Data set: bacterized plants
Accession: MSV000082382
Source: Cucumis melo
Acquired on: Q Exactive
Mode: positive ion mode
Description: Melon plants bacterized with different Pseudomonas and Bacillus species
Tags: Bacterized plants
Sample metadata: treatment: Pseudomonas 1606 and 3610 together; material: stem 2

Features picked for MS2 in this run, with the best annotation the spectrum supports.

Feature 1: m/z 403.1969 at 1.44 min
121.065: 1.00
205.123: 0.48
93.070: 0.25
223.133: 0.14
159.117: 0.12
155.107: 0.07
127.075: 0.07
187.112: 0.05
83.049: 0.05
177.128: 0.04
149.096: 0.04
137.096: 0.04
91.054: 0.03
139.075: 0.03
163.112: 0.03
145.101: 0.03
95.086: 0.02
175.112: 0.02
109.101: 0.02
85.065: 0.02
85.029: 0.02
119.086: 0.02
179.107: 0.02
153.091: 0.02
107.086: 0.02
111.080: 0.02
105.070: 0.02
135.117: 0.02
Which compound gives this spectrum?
Ion C19H31O9+, likely [M+H]+ of C19H30O9; structure open. Confidence 0.84.
Fragment ions: 83.049 C5H7O+; 93.070 C7H9+; 121.065 C8H9O+; 127.075 C7H11O2+; 149.096 C10H13O+; 155.107 C9H15O2+; 159.117 C12H15+; 177.128 C12H17O+; 187.112 C13H15O+; 205.123 C13H17O2+; 223.133 C13H19O3+

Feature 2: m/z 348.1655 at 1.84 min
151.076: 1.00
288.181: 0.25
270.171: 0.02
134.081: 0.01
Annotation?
Ion formula C15H26NO8+; adduct and structure open. Confidence 0.93.
Fragment ions: 151.076 C9H11O2+

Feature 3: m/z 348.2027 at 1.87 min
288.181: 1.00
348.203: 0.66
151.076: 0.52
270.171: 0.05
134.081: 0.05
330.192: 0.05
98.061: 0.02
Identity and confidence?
Precursor ion composition C16H30NO7+; no structure assigned.
Fragment ions: 134.081 C5H12NO3+; 151.076 C9H11O2+; 270.171 C14H24NO4+ loss of C2H6O3; 288.181 C14H26NO5+ loss of C2H4O2; 330.192 C16H28NO6+ loss of H2O; 348.203 precursor

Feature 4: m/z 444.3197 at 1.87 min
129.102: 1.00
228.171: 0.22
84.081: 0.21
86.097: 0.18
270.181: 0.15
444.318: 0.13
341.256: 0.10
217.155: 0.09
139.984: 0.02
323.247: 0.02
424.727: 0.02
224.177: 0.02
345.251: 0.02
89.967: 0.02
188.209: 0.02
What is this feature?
Ion C21H42N5O5+, likely [M+H]+ of C21H41N5O5; structure open. Confidence 0.99.
Fragment ions: 84.081 C5H10N+; 86.097 C5H12N+; 129.102 C6H13N2O+; 217.155 C10H21N2O3+; 228.171 C11H22N3O2+; 270.181 C13H24N3O3+; 444.318 precursor

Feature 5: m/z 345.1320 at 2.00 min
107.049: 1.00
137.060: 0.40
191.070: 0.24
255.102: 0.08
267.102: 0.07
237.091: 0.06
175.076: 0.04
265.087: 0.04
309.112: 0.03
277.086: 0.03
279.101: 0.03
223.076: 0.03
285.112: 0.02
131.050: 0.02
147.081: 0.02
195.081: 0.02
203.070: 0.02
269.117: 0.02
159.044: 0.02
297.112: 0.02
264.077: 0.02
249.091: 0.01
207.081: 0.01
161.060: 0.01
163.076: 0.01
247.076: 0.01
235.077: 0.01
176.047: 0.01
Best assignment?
Ion formula C19H21O6+; adduct and structure open. Confidence 0.93.
Fragment ions: 107.049 C7H7O+; 137.060 C8H9O2+; 175.076 C11H11O2+; 191.070 C11H11O3+; 237.091 C16H13O2+; 255.102 C16H15O3+ loss of C3H6O3; 267.102 C17H15O3+ loss of C2H6O3
